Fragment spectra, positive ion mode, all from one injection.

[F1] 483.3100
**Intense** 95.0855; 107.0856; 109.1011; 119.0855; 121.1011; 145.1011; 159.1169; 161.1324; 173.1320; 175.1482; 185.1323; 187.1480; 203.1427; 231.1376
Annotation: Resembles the [M+H]+ spectrum of a known compound (C#CCOC(=O)C1(C)CCC2(C)CCC3(C)C(=C2C1)CC(=O)C1C2(C)CCC(OC(C)=O)C(C)(C)C2CCC13C, m/z 551.3731); the precursor differs by -C5H8. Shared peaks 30, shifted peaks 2. Ion C30H43O5+, neutral C30H42O5. The formula is firmer than the structure. RT = 281 s

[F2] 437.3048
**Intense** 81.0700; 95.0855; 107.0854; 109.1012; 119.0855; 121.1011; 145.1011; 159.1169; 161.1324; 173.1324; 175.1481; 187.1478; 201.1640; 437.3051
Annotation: The ion is C29H41O3+. Estimated probability 1.00. RT = 282 s

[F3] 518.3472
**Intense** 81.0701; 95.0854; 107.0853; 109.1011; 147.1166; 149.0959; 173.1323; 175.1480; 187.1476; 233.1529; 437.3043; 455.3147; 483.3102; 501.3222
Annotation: Ion C30H48NO6+, likely [M+NH4]+ of C30H44O6; structure open. Estimated probability 0.98. RT = 282 s

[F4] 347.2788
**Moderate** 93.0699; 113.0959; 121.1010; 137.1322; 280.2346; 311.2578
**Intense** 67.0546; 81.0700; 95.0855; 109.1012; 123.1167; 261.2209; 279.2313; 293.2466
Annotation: Ion C19H39O5+, likely [M+H]+ of C19H38O5; structure open. Class: Fatty Acyls. Estimated probability 0.99. RT = 285 s.
Structure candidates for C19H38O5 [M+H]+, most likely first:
  30% methyl (9S,12S,13S)-9,12,13-trihydroxyoctadecanoate, CCCCCC(O)C(O)CCC(O)CCCCCCCC(=O)OC
  5% methyl 9,10,13-trihydroxyoctadecanoate, CCCCCC(O)CCC(O)C(O)CCCCCCCC(=O)OC
  3% methyl 9,10,12-trihydroxyoctadecanoate, CCCCCCC(O)CC(O)C(O)CCCCCCCC(=O)OC
  3% CCCCCC(O)C(O)CC(O)CCCCCCCCC(=O)OC (in silico)
  59% none of these

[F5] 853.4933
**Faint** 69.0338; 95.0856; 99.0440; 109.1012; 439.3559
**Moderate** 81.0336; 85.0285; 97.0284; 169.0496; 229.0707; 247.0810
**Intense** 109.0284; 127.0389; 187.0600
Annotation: Ion C45H73O15+, likely [M+H]+ of C45H72O15; structure open. Estimated probability 0.96. RT = 287 s

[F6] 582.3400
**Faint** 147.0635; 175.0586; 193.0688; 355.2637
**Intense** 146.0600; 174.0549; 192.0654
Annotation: Ion C34H48NO7+, likely [M+H]+ of C34H47NO7; structure open. Class: Steroids and steroid derivatives. Estimated probability 0.96. RT = 287 s.
Structure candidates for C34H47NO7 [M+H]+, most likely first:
  17% CC(CCC(=O)O)C1CCC2C3C(O)CC4CC(OC(=O)CC5C(=O)Nc6ccccc65)CCC4(C)C3CC(O)C12C (in silico)
  83% none of these

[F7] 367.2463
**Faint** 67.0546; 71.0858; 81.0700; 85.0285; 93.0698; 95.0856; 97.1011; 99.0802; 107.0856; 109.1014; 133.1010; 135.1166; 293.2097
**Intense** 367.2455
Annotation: Tentative composition C21H35O5+. Estimated probability 0.70. RT = 287 s

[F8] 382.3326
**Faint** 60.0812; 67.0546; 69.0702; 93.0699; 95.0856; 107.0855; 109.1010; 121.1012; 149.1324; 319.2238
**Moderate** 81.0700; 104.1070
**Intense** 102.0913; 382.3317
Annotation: The ion is C23H44NO3+. Class: Fatty Acyls. Estimated probability 1.00. RT = 287 s

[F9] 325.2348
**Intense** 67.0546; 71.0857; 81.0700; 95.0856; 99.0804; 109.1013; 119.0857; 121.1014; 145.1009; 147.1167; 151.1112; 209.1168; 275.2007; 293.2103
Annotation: The ion is C19H33O4+. Estimated probability 0.99. RT = 289 s

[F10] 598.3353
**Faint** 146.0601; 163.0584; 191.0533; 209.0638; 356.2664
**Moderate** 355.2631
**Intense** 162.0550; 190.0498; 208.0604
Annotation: No confident match or formula. RT = 291 s

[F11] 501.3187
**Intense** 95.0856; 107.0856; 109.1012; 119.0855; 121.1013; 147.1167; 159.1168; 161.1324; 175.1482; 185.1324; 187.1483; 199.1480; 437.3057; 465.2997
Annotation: The ion is C30H45O6+. Estimated probability 1.00. RT = 294 s

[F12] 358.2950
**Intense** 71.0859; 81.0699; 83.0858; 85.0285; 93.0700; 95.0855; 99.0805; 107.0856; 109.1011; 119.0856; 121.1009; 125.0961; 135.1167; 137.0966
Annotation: The ion is C20H40NO4+. Estimated probability 0.99. RT = 295 s

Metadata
Organism: Mus musculus
MS platform: Q Exactive
Preparation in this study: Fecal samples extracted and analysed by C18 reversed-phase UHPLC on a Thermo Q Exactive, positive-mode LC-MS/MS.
Study design: Fecal metabolomics of mice subjected to sleep disruption compared with undisturbed controls. Mice on regular chow or high-fat diet were sampled before sleep disruption and 2 and 4 days after it began.
Treatment: sleep disruption
Method: C18 RP UHPLC, Q Exactive, positive mode
Latitude and longitude as deposited: 42.06 N, 87.67 W
Strain: C57BL/6N
Medium: regular chow diet
Material: feces
Time: before sleep disruption
Dataset: ONR MouseStudy
MassIVE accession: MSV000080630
